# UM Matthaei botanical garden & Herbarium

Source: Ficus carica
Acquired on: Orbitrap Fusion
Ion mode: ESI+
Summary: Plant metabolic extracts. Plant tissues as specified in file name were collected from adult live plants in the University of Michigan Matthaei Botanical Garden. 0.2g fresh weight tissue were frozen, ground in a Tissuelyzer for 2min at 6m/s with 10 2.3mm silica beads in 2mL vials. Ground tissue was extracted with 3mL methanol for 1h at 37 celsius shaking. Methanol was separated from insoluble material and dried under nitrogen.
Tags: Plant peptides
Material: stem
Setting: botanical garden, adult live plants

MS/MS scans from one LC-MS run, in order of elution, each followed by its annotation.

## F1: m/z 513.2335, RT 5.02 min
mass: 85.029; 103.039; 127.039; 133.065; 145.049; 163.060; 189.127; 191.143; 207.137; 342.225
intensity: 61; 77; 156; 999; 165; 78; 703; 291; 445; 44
label: C4H5O2+; C4H7O3+; C6H7O3+; C9H9O+; C6H9O4+; C6H11O5+; C13H17O+; C13H19O+; C13H19O2+; -
Ion formula C25H37O11+; adduct and structure open.
Possible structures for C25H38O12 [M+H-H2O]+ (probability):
- CC1=CC(=O)CC(C)(C)C1(O)C=CC(C)OC1OC(COC(=O)CC(C)(O)CC(=O)O)C(O)C(O)C1O (0.12)
- none of these (0.88)

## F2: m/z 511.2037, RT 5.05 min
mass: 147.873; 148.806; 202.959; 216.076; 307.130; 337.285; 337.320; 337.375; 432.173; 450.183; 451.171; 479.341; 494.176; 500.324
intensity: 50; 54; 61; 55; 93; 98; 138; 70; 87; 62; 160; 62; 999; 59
Not annotated.

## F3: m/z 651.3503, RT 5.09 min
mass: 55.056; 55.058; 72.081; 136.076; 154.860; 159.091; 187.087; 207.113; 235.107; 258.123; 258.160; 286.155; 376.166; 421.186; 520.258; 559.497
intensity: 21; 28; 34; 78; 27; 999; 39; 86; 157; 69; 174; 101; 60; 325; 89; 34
label: -; -; -; C8H10NO+; -; C10H11N2+; -; C11H15N2O2+; C12H15N2O3+; C14H16N3O2+; C15H20N3O+; C16H20N3O2+; C22H22N3O3+; C23H25N4O4+; C33H34N3O3+; -
C34H47N6O7+; most likely C34H46N6O7 as [M+H]+. No structure assigned.

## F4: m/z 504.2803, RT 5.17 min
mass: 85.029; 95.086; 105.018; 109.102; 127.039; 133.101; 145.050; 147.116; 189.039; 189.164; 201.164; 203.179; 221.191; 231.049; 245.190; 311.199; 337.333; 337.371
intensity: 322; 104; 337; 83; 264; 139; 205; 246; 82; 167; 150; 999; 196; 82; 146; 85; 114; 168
label: C4H5O2+; C7H11+; C3H5O4+; C8H13+; C6H7O3+; C10H13+; C6H9O4+; C11H15+; C7H9O6+; C14H21+; C15H21+; C15H23+; C15H25O+; C9H11O7+; C17H25O+; -; -; -
C24H42NO10+; most likely C24H38O10 as [M+NH4]+. No structure assigned. Class: Prenol lipids.

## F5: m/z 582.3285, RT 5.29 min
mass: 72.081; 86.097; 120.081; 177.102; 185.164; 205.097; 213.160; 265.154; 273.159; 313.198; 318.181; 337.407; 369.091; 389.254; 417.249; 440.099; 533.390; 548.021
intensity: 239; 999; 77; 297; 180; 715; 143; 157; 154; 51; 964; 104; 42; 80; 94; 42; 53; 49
label: C4H10N+; C5H12N+; C8H10N+; C10H13N2O+; C10H21N2O+; C11H13N2O2+; C11H21N2O2+; C14H21N2O3+; -; -; C17H24N3O3+; -; -; C21H33N4O3+; C22H33N4O4+; -; -; -
C31H44N5O6+; most likely C31H43N5O6 as [M+H]+. No structure assigned.
Possible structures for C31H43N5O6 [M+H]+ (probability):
- CCC(C)C(NC(=O)C(Cc1ccccc1)NC(=O)CN)C(=O)NC(C(=O)NC(Cc1ccccc1)C(=O)O)C(C)C (in silico) (0.20)
- none of these (0.80)

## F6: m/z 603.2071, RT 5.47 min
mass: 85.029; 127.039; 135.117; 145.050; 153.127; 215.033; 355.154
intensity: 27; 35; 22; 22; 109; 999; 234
label: -; -; -; -; C10H17O+; C12H7O4+; C21H23O5+
Ion formula probably C30H35O13+.

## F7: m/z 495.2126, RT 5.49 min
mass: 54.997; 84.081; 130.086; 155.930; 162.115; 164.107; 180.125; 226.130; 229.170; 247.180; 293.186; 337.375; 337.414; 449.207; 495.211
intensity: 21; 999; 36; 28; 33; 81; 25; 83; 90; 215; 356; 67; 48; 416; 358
label: -; C5H10N+; -; -; -; C10H14NO+; -; -; C15H21N2+; C15H23N2O+; C16H25N2O3+; -; -; C26H29N2O5+ (loss of CH2O2); C27H31N2O7+ precursor
Ion formula probably C27H31N2O7+.

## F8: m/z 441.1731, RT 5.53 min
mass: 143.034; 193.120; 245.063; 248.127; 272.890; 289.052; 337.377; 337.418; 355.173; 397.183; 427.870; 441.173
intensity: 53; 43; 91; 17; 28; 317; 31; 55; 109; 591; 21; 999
label: C6H7O4+; C10H18NaO2+; C8H14NaO7+; -; -; C9H14NaO9+; -; -; C16H28NaO7+ (loss of C3H2O3); C18H30NaO8+ (loss of CO2); -; C19H30NaO10+ precursor
C19H30NaO10+; most likely C19H30O10 as [M+Na]+. No structure assigned.
